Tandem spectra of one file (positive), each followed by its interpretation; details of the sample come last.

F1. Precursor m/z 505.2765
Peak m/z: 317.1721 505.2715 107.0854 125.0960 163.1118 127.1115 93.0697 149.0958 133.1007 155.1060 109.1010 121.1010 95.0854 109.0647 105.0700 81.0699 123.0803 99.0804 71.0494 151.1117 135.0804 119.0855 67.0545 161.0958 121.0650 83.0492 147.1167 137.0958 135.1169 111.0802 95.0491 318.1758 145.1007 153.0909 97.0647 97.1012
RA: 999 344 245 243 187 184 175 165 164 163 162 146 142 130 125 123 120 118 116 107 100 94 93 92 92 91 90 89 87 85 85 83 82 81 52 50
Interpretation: Ion C26H42NaO8+, likely [M+Na]+ of C26H42O8; structure open. Confidence 0.94. Retention 5.5 min.
Assigned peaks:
- 67.0545 C5H7+
- 71.0494 C4H7O+
- 81.0699 C6H9+
- 83.0492 C5H7O+
- 93.0697 C7H9+
- 95.0491 C6H7O+
- 95.0854 C7H11+
- 97.0647 C6H9O+
- 97.1012 C7H13+
- 99.0804 C6H11O+
- 105.0700 C8H9+
- 107.0854 C8H11+
- 109.0647 C7H9O+
- 109.1010 C8H13+
- 111.0802 C7H11O+
- 119.0855 C9H11+
- 121.0650 C8H9O+
- 127.1115 C8H15O+
- 135.1169 C10H15+
- 137.0958 C9H13O+
- 145.1007 C11H13+
- 147.1167 C11H15+
- 149.0958 C10H13O+
- 151.1117 C10H15O+
- 153.0909 C9H13O2+
- 155.1060 C9H15O2+
- 161.0958 C11H13O+
- 163.1118 C11H15O+
- 317.1721 C17H26NaO4+
- 505.2715 C26H42NaO8+ precursor

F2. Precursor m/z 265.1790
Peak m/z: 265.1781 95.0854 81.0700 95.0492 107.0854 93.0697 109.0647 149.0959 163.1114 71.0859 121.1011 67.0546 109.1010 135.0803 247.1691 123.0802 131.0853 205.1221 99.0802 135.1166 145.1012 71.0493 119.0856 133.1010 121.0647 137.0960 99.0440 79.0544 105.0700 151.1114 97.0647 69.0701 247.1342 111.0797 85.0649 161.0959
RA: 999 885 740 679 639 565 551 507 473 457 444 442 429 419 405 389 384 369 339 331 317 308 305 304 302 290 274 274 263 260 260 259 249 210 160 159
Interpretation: Ion formula C16H25O3+; adduct and structure open. Confidence 1.00. Retention 5.5 min.
Assigned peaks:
- 67.0546 C5H7+
- 69.0701 C5H9+
- 71.0493 C4H7O+
- 71.0859 C5H11+
- 79.0544 C6H7+
- 81.0700 C6H9+
- 85.0649 C5H9O+
- 93.0697 C7H9+
- 95.0492 C6H7O+
- 95.0854 C7H11+
- 97.0647 C6H9O+
- 99.0440 C5H7O2+
- 99.0802 C6H11O+
- 105.0700 C8H9+
- 107.0854 C8H11+
- 109.0647 C7H9O+
- 109.1010 C8H13+
- 111.0797 C7H11O+
- 119.0856 C9H11+
- 121.0647 C8H9O+
- 131.0853 C10H11+
- 135.1166 C10H15+
- 137.0960 C9H13O+
- 145.1012 C11H13+
- 149.0959 C10H13O+
- 151.1114 C10H15O+
- 161.0959 C11H13O+
- 163.1114 C11H15O+
- 205.1221 C13H17O2+ (loss of C3H8O)
- 247.1691 C16H23O2+ (loss of H2O)
- 265.1781 C16H25O3+ precursor

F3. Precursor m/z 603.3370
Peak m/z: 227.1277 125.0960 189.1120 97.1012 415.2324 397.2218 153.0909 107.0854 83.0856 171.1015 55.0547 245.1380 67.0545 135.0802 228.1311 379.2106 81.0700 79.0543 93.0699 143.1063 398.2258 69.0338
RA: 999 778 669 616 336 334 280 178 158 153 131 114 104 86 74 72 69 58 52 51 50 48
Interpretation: Ion formula C30H51O12+; adduct and structure open. Confidence 0.97. Retention 5.6 min.
Assigned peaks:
- 55.0547 C4H7+
- 67.0545 C5H7+
- 69.0338 C4H5O+
- 79.0543 C6H7+
- 81.0700 C6H9+
- 83.0856 C6H11+
- 93.0699 C7H9+
- 97.1012 C7H13+
- 107.0854 C8H11+
- 143.1063 C8H15O2+
- 153.0909 C9H13O2+
- 171.1015 C9H15O3+
- 189.1120 C9H17O4+
- 227.1277 C12H19O4+
- 245.1380 C12H21O5+
- 379.2106 C21H31O6+
- 397.2218 C21H33O7+
- 415.2324 C21H35O8+

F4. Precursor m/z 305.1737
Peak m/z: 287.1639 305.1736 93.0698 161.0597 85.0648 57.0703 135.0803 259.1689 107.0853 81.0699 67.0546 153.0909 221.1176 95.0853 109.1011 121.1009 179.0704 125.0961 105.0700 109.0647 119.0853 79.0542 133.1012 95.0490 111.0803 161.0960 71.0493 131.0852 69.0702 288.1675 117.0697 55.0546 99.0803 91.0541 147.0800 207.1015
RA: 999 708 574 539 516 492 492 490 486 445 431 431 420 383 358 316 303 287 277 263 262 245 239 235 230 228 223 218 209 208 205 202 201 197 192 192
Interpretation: Ion formula probably C18H25O4+. Confidence 0.78. Retention 5.6 min.
Assigned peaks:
- 55.0546 C4H7+
- 57.0703 C4H9+
- 67.0546 C5H7+
- 69.0702 C5H9+
- 71.0493 C4H7O+
- 79.0542 C6H7+
- 81.0699 C6H9+
- 85.0648 C5H9O+
- 91.0541 C7H7+
- 93.0698 C7H9+
- 95.0490 C6H7O+
- 95.0853 C7H11+
- 99.0803 C6H11O+
- 105.0700 C8H9+
- 107.0853 C8H11+
- 109.0647 C7H9O+
- 109.1011 C8H13+
- 111.0803 C7H11O+
- 117.0697 C9H9+
- 119.0853 C9H11+
- 131.0852 C10H11+
- 147.0800 C10H11O+
- 153.0909 C9H13O2+
- 161.0597 C10H9O2+
- 161.0960 C11H13O+
- 179.0704 C10H11O3+
- 207.1015 C12H15O3+ (loss of C6H10O)
- 221.1176 C13H17O3+ (loss of C5H8O)
- 259.1689 C17H23O2+ (loss of CH2O2)
- 287.1639 C18H23O3+ (loss of H2O)
- 305.1736 C18H25O4+ precursor

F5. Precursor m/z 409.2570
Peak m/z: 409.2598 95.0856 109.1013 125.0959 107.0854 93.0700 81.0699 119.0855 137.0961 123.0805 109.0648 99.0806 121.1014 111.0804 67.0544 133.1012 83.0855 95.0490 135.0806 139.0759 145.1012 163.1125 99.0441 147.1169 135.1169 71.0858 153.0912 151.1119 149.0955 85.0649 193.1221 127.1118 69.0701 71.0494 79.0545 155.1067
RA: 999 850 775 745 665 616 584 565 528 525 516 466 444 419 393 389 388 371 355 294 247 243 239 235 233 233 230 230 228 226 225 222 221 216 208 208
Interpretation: Ion formula C23H37O6+; adduct and structure open. This ion alone may not settle the call. Confidence 0.95. Retention 5.6 min.
Assigned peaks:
- 67.0544 C5H7+
- 69.0701 C5H9+
- 71.0494 C4H7O+
- 71.0858 C5H11+
- 79.0545 C6H7+
- 81.0699 C6H9+
- 83.0855 C6H11+
- 85.0649 C5H9O+
- 93.0700 C7H9+
- 95.0490 C6H7O+
- 95.0856 C7H11+
- 99.0441 C5H7O2+
- 99.0806 C6H11O+
- 107.0854 C8H11+
- 109.0648 C7H9O+
- 109.1013 C8H13+
- 111.0804 C7H11O+
- 119.0855 C9H11+
- 127.1118 C8H15O+
- 135.1169 C10H15+
- 137.0961 C9H13O+
- 139.0759 C8H11O2+
- 145.1012 C11H13+
- 147.1169 C11H15+
- 149.0955 C10H13O+
- 151.1119 C10H15O+
- 153.0912 C9H13O2+
- 155.1067 C9H15O2+
- 163.1125 C11H15O+
- 193.1221 C12H17O2+
- 409.2598 C23H37O6+ precursor

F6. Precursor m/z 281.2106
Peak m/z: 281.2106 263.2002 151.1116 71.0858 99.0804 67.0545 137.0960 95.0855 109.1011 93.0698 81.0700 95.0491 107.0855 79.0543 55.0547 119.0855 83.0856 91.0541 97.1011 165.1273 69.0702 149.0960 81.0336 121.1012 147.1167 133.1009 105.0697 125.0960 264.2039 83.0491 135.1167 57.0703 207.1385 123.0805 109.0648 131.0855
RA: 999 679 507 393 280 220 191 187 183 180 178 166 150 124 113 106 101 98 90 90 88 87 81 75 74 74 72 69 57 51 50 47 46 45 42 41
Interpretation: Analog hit: FA 18:2;O3 | [M+H-2H2O]+ | delta -12.0000 | -C. Ion formula C17H29O3+. The scaffold is a hypothesis. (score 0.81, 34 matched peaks). Retention 5.6 min.
Assigned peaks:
- 55.0547 C4H7+
- 57.0703 C4H9+
- 67.0545 C5H7+
- 69.0702 C5H9+
- 71.0858 C5H11+
- 79.0543 C6H7+
- 81.0700 C6H9+
- 83.0491 C5H7O+
- 83.0856 C6H11+
- 91.0541 C7H7+
- 93.0698 C7H9+
- 95.0491 C6H7O+
- 95.0855 C7H11+
- 97.1011 C7H13+
- 105.0697 C8H9+
- 107.0855 C8H11+
- 109.0648 C7H9O+
- 109.1011 C8H13+
- 119.0855 C9H11+
- 131.0855 C10H11+
- 135.1167 C10H15+
- 137.0960 C9H13O+
- 147.1167 C11H15+
- 149.0960 C10H13O+
- 151.1116 C10H15O+
- 263.2002 C17H27O2+ (loss of H2O)
- 281.2106 C17H29O3+ precursor

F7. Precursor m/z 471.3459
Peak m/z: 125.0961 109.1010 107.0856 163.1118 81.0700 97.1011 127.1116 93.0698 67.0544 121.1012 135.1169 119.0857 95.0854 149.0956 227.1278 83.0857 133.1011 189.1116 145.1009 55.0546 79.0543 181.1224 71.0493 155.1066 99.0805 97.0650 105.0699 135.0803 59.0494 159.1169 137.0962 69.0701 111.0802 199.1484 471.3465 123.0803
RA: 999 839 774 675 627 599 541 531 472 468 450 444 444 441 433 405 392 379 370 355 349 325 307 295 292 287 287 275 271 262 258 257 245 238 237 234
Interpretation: Ion formula C30H47O4+; adduct and structure open. This ion alone may not settle the call. Confidence 0.91. Retention 5.6 min.
Assigned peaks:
- 55.0546 C4H7+
- 59.0494 C3H7O+
- 67.0544 C5H7+
- 69.0701 C5H9+
- 71.0493 C4H7O+
- 79.0543 C6H7+
- 81.0700 C6H9+
- 83.0857 C6H11+
- 93.0698 C7H9+
- 95.0854 C7H11+
- 97.0650 C6H9O+
- 97.1011 C7H13+
- 99.0805 C6H11O+
- 105.0699 C8H9+
- 107.0856 C8H11+
- 109.1010 C8H13+
- 111.0802 C7H11O+
- 119.0857 C9H11+
- 127.1116 C8H15O+
- 135.1169 C10H15+
- 137.0962 C9H13O+
- 145.1009 C11H13+
- 149.0956 C10H13O+
- 155.1066 C9H15O2+
- 159.1169 C12H15+
- 163.1118 C11H15O+
- 181.1224 C11H17O2+
- 189.1116 C9H17O4+
- 199.1484 C15H19+
- 227.1278 C12H19O4+
- 471.3465 C30H47O4+ precursor

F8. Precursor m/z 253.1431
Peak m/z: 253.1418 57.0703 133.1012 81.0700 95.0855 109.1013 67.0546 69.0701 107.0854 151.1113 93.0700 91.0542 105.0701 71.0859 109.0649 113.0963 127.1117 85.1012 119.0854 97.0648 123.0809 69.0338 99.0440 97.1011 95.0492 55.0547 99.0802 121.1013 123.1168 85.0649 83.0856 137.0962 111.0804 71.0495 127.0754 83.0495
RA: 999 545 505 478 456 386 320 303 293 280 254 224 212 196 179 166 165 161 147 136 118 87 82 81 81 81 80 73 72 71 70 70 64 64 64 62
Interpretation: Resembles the [M+H]+ spectrum of Jasmonic acid (CCC=CCC1C(=O)CCC1CC(=O)O, m/z 211.1329); the precursor differs by +C2H2O. Formula C14H20O4, [M+H]+. The formula is firmer than the structure. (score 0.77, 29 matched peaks). Retention 5.7 min.
Assigned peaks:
- 55.0547 C4H7+
- 57.0703 C4H9+
- 67.0546 C5H7+
- 69.0338 C4H5O+
- 69.0701 C5H9+
- 71.0495 C4H7O+
- 81.0700 C6H9+
- 83.0495 C5H7O+
- 83.0856 C6H11+
- 85.0649 C5H9O+
- 91.0542 C7H7+
- 93.0700 C7H9+
- 95.0492 C6H7O+
- 95.0855 C7H11+
- 97.0648 C6H9O+
- 99.0440 C5H7O2+
- 99.0802 C6H11O+
- 105.0701 C8H9+
- 107.0854 C8H11+
- 109.0649 C7H9O+
- 109.1013 C8H13+
- 111.0804 C7H11O+
- 119.0854 C9H11+
- 123.1168 C9H15+
- 127.0754 C7H11O2+
- 137.0962 C9H13O+
- 151.1113 C10H15O+
- 253.1418 C14H21O4+ precursor

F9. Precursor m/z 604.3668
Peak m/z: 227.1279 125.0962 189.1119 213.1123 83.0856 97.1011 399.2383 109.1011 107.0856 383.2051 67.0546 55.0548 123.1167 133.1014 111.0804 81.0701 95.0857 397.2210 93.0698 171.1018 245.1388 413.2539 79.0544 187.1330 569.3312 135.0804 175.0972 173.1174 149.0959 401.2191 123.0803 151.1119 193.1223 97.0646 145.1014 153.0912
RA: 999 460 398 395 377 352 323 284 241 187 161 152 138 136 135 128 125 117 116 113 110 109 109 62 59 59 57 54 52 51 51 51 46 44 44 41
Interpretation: Ion C30H54NO11+, likely [M+NH4]+ of C30H50O11; structure open. Confidence 0.98. Retention 5.8 min.
Assigned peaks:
- 55.0548 C4H7+
- 67.0546 C5H7+
- 79.0544 C6H7+
- 81.0701 C6H9+
- 83.0856 C6H11+
- 93.0698 C7H9+
- 95.0857 C7H11+
- 97.0646 C6H9O+
- 97.1011 C7H13+
- 107.0856 C8H11+
- 109.1011 C8H13+
- 111.0804 C7H11O+
- 123.1167 C9H15+
- 145.1014 C11H13+
- 149.0959 C10H13O+
- 151.1119 C10H15O+
- 153.0912 C9H13O2+
- 171.1018 C9H15O3+
- 173.1174 C9H17O3+
- 175.0972 C8H15O4+
- 187.1330 C10H19O3+
- 189.1119 C9H17O4+
- 193.1223 C12H17O2+
- 213.1123 C11H17O4+
- 227.1279 C12H19O4+
- 245.1388 C12H21O5+
- 383.2051 C20H31O7+
- 397.2210 C21H33O7+
- 399.2383 C21H35O7+
- 413.2539 C22H37O7+
- 569.3312 C30H49O10+ (loss of H2O + NH3)

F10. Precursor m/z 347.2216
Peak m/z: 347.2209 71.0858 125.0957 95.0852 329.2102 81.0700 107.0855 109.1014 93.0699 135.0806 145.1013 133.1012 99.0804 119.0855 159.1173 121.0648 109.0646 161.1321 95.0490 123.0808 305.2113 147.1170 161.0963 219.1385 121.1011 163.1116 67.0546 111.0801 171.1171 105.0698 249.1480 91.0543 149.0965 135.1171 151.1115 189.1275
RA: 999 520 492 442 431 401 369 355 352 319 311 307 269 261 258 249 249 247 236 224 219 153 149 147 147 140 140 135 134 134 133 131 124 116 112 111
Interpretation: Ion formula C21H31O4+; adduct and structure open. Confidence 1.00. Retention 5.8 min.
Assigned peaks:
- 67.0546 C5H7+
- 71.0858 C5H11+
- 81.0700 C6H9+
- 91.0543 C7H7+
- 93.0699 C7H9+
- 95.0490 C6H7O+
- 95.0852 C7H11+
- 99.0804 C6H11O+
- 105.0698 C8H9+
- 107.0855 C8H11+
- 109.0646 C7H9O+
- 109.1014 C8H13+
- 111.0801 C7H11O+
- 119.0855 C9H11+
- 121.0648 C8H9O+
- 135.1171 C10H15+
- 145.1013 C11H13+
- 147.1170 C11H15+
- 149.0965 C10H13O+
- 151.1115 C10H15O+
- 159.1173 C12H15+
- 161.0963 C11H13O+
- 161.1321 C12H17+
- 163.1116 C11H15O+
- 171.1171 C13H15+
- 189.1275 C13H17O+
- 219.1385 C14H19O2+
- 249.1480 C15H21O3+ (loss of C6H10O)
- 305.2113 C19H29O3+ (loss of C2H2O)
- 329.2102 C21H29O3+ (loss of H2O)
- 347.2209 C21H31O4+ precursor
Possible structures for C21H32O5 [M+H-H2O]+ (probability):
- Pteridic acid A, CCC1C=CC2(OC1C)OC(C(C)C=CC=CC(=O)O)C(C)C(O)C2C 0.06
- CCCCCC(=O)C1C(=O)OC2(C)C(=O)C3COC(CCC)CC3CC12 0.04
- none of these 0.90

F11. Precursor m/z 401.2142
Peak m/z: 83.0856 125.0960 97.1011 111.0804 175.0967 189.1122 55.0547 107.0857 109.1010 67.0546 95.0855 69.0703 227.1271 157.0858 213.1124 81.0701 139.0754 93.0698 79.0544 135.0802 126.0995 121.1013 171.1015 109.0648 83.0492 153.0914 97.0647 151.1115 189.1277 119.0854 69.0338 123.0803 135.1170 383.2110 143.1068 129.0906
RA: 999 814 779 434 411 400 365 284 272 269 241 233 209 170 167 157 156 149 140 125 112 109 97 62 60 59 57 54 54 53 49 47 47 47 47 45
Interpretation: Ion formula C18H34NaO8+; adduct and structure open. This ion alone may not settle the call. Confidence 0.94. Retention 5.8 min.
Assigned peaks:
- 55.0547 C4H7+
- 67.0546 C5H7+
- 69.0338 C4H5O+
- 69.0703 C5H9+
- 79.0544 C6H7+
- 81.0701 C6H9+
- 83.0492 C5H7O+
- 83.0856 C6H11+
- 93.0698 C7H9+
- 95.0855 C7H11+
- 97.0647 C6H9O+
- 97.1011 C7H13+
- 107.0857 C8H11+
- 109.0648 C7H9O+
- 109.1010 C8H13+
- 111.0804 C7H11O+
- 119.0854 C9H11+
- 129.0906 C7H13O2+
- 135.1170 C10H15+
- 139.0754 C8H11O2+
- 143.1068 C8H15O2+
- 151.1115 C10H15O+
- 153.0914 C9H13O2+
- 157.0858 C8H13O3+
- 171.1015 C9H15O3+
- 175.0967 C8H15O4+
- 189.1122 C9H17O4+
- 189.1277 C13H17O+
- 213.1124 C11H17O4+
- 227.1271 C12H19O4+

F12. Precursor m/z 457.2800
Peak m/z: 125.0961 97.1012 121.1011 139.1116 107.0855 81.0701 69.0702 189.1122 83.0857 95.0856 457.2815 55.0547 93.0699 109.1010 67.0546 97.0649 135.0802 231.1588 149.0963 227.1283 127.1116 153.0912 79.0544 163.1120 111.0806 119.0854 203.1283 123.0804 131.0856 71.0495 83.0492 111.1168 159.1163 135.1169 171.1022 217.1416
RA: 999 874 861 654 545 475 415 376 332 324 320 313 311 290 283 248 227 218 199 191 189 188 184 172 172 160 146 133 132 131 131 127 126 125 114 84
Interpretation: Ion formula probably C24H41O8+. Confidence 0.63. Retention 5.9 min.
Assigned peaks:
- 55.0547 C4H7+
- 67.0546 C5H7+
- 69.0702 C5H9+
- 71.0495 C4H7O+
- 79.0544 C6H7+
- 81.0701 C6H9+
- 83.0492 C5H7O+
- 83.0857 C6H11+
- 93.0699 C7H9+
- 95.0856 C7H11+
- 97.0649 C6H9O+
- 97.1012 C7H13+
- 107.0855 C8H11+
- 109.1010 C8H13+
- 111.0806 C7H11O+
- 111.1168 C8H15+
- 119.0854 C9H11+
- 127.1116 C8H15O+
- 131.0856 C10H11+
- 135.1169 C10H15+
- 139.1116 C9H15O+
- 149.0963 C10H13O+
- 153.0912 C9H13O2+
- 159.1163 C12H15+
- 163.1120 C11H15O+
- 171.1022 C9H15O3+
- 189.1122 C9H17O4+
- 203.1283 C10H19O4+
- 227.1283 C12H19O4+
- 231.1588 C12H23O4+
- 457.2815 C24H41O8+ precursor

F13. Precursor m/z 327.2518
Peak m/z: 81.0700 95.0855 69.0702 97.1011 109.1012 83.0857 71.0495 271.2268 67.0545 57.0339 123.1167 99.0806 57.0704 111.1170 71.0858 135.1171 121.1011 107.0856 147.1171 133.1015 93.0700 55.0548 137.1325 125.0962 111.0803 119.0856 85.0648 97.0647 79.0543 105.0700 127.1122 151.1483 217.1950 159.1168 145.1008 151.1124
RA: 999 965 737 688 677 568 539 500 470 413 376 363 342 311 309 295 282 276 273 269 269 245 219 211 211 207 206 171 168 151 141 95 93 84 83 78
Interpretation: Ion formula C19H35O4+; adduct and structure open. Confidence 1.00. Retention 5.9 min.
Assigned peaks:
- 55.0548 C4H7+
- 57.0339 C3H5O+
- 57.0704 C4H9+
- 67.0545 C5H7+
- 69.0702 C5H9+
- 71.0495 C4H7O+
- 71.0858 C5H11+
- 79.0543 C6H7+
- 81.0700 C6H9+
- 83.0857 C6H11+
- 85.0648 C5H9O+
- 93.0700 C7H9+
- 95.0855 C7H11+
- 97.0647 C6H9O+
- 97.1011 C7H13+
- 99.0806 C6H11O+
- 105.0700 C8H9+
- 107.0856 C8H11+
- 109.1012 C8H13+
- 111.0803 C7H11O+
- 111.1170 C8H15+
- 119.0856 C9H11+
- 123.1167 C9H15+
- 127.1122 C8H15O+
- 135.1171 C10H15+
- 137.1325 C10H17+
- 145.1008 C11H13+
- 147.1171 C11H15+
- 151.1124 C10H15O+
- 151.1483 C11H19+
- 159.1168 C12H15+
- 217.1950 C16H25+
- 271.2268 C16H31O3+ (loss of C3H4O)

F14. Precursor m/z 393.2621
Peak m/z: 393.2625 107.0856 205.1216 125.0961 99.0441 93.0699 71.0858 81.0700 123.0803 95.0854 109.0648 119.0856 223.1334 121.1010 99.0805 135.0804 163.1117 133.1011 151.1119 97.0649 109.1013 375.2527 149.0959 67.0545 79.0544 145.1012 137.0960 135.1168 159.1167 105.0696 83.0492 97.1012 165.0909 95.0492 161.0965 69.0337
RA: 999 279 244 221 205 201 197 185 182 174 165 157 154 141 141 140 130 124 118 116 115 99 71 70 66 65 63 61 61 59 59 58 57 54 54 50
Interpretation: Ion formula probably C23H37O5+. Confidence 0.74. Retention 5.9 min.
Assigned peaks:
- 67.0545 C5H7+
- 69.0337 C4H5O+
- 71.0858 C5H11+
- 79.0544 C6H7+
- 81.0700 C6H9+
- 83.0492 C5H7O+
- 93.0699 C7H9+
- 95.0492 C6H7O+
- 95.0854 C7H11+
- 97.0649 C6H9O+
- 97.1012 C7H13+
- 99.0441 C5H7O2+
- 99.0805 C6H11O+
- 105.0696 C8H9+
- 107.0856 C8H11+
- 109.0648 C7H9O+
- 109.1013 C8H13+
- 119.0856 C9H11+
- 135.1168 C10H15+
- 137.0960 C9H13O+
- 145.1012 C11H13+
- 149.0959 C10H13O+
- 151.1119 C10H15O+
- 159.1167 C12H15+
- 161.0965 C11H13O+
- 163.1117 C11H15O+
- 165.0909 C10H13O2+
- 205.1216 C13H17O2+
- 223.1334 C13H19O3+
- 375.2527 C23H35O4+ (loss of H2O)
- 393.2625 C23H37O5+ precursor

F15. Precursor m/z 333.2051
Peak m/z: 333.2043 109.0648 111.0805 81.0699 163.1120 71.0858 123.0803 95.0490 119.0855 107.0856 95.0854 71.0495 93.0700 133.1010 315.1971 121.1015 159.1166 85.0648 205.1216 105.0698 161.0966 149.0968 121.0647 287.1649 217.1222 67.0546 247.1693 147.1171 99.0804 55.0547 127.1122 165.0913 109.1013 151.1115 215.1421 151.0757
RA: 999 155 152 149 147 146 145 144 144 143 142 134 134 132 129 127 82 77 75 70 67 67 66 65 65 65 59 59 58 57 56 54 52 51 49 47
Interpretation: Ion formula C20H29O4+; adduct and structure open. Confidence 1.00. Retention 5.9 min.
Assigned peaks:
- 55.0547 C4H7+
- 67.0546 C5H7+
- 71.0495 C4H7O+
- 71.0858 C5H11+
- 81.0699 C6H9+
- 85.0648 C5H9O+
- 93.0700 C7H9+
- 95.0490 C6H7O+
- 95.0854 C7H11+
- 99.0804 C6H11O+
- 105.0698 C8H9+
- 107.0856 C8H11+
- 109.0648 C7H9O+
- 109.1013 C8H13+
- 111.0805 C7H11O+
- 119.0855 C9H11+
- 121.0647 C8H9O+
- 127.1122 C8H15O+
- 147.1171 C11H15+
- 149.0968 C10H13O+
- 151.0757 C9H11O2+
- 151.1115 C10H15O+
- 159.1166 C12H15+
- 161.0966 C11H13O+
- 163.1120 C11H15O+
- 165.0913 C10H13O2+
- 205.1216 C13H17O2+
- 215.1421 C15H19O+
- 217.1222 C14H17O2+
- 247.1693 C16H23O2+ (loss of C4H6O2)
- 287.1649 C18H23O3+ (loss of C2H6O)
- 333.2043 C20H29O4+ precursor

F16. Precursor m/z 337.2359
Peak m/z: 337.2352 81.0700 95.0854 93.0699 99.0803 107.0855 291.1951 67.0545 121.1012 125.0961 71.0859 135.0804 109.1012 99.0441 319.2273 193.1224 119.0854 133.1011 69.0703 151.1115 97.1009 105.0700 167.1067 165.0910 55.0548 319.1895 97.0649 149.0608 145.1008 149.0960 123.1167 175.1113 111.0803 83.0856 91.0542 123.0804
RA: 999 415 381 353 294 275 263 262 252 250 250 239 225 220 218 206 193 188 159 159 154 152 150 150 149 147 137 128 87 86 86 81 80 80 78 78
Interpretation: Ion formula C20H33O4+; adduct and structure open. Confidence 1.00. Retention 6.0 min.
Assigned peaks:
- 55.0548 C4H7+
- 67.0545 C5H7+
- 69.0703 C5H9+
- 71.0859 C5H11+
- 81.0700 C6H9+
- 83.0856 C6H11+
- 91.0542 C7H7+
- 93.0699 C7H9+
- 95.0854 C7H11+
- 97.0649 C6H9O+
- 97.1009 C7H13+
- 99.0441 C5H7O2+
- 99.0803 C6H11O+
- 105.0700 C8H9+
- 107.0855 C8H11+
- 109.1012 C8H13+
- 111.0803 C7H11O+
- 119.0854 C9H11+
- 123.1167 C9H15+
- 145.1008 C11H13+
- 149.0960 C10H13O+
- 151.1115 C10H15O+
- 165.0910 C10H13O2+
- 167.1067 C10H15O2+
- 175.1113 C12H15O+
- 193.1224 C12H17O2+
- 291.1951 C18H27O3+ (loss of C2H6O)
- 319.2273 C20H31O3+ (loss of H2O)
- 337.2352 C20H33O4+ precursor

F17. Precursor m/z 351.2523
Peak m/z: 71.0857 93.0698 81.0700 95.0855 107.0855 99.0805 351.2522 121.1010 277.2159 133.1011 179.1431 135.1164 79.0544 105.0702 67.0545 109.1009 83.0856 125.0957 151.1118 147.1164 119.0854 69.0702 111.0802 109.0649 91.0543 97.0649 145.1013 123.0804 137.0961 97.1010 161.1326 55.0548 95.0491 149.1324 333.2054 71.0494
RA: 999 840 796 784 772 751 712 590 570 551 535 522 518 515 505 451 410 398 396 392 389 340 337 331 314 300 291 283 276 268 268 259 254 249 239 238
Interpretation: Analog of FA 18:3;O; mass difference +56.0262, +C3H4O. Formula C21H34O4, [M+H]+. The link is tentative. Retention 6.0 min.
Assigned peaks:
- 55.0548 C4H7+
- 67.0545 C5H7+
- 69.0702 C5H9+
- 71.0494 C4H7O+
- 71.0857 C5H11+
- 79.0544 C6H7+
- 81.0700 C6H9+
- 83.0856 C6H11+
- 91.0543 C7H7+
- 93.0698 C7H9+
- 95.0491 C6H7O+
- 95.0855 C7H11+
- 97.0649 C6H9O+
- 97.1010 C7H13+
- 99.0805 C6H11O+
- 105.0702 C8H9+
- 107.0855 C8H11+
- 109.1009 C8H13+
- 111.0802 C7H11O+
- 119.0854 C9H11+
- 135.1164 C10H15+
- 137.0961 C9H13O+
- 145.1013 C11H13+
- 147.1164 C11H15+
- 149.1324 C11H17+
- 151.1118 C10H15O+
- 161.1326 C12H17+
- 179.1431 C12H19O+
- 277.2159 C18H29O2+ (loss of C3H6O2)
- 351.2522 C21H35O4+ precursor

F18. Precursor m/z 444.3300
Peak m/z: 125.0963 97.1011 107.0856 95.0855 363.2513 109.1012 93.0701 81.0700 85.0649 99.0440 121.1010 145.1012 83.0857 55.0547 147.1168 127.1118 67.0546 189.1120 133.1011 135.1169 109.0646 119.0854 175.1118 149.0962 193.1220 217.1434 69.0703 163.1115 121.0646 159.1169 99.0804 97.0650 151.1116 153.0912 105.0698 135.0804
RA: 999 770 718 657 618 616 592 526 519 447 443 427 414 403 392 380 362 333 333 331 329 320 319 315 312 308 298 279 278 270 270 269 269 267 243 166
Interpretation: Ion formula C24H46NO6+; adduct and structure open. This ion alone may not settle the call. Confidence 0.91. Retention 6.0 min.
Assigned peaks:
- 55.0547 C4H7+
- 67.0546 C5H7+
- 69.0703 C5H9+
- 81.0700 C6H9+
- 83.0857 C6H11+
- 85.0649 C5H9O+
- 93.0701 C7H9+
- 95.0855 C7H11+
- 97.0650 C6H9O+
- 97.1011 C7H13+
- 99.0440 C5H7O2+
- 99.0804 C6H11O+
- 105.0698 C8H9+
- 107.0856 C8H11+
- 109.0646 C7H9O+
- 109.1012 C8H13+
- 119.0854 C9H11+
- 121.0646 C8H9O+
- 127.1118 C8H15O+
- 135.1169 C10H15+
- 145.1012 C11H13+
- 147.1168 C11H15+
- 149.0962 C10H13O+
- 151.1116 C10H15O+
- 153.0912 C9H13O2+
- 159.1169 C12H15+
- 163.1115 C11H15O+
- 175.1118 C12H15O+
- 189.1120 C9H17O4+
- 193.1220 C12H17O2+
- 217.1434 C11H21O4+

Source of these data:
Organism: Homo sapiens
Instrument: Q Exactive
Run details: material: stool; extract: ethanol-water (9:1); treatment: sleep restriction/sleep loss; method: C18 reverse phase, positive mode, Q Exactive; time: visit 2
Data set: ONR Primary - Stool
Keywords: metabolomics, GNPS, Humans, Sleep
Repository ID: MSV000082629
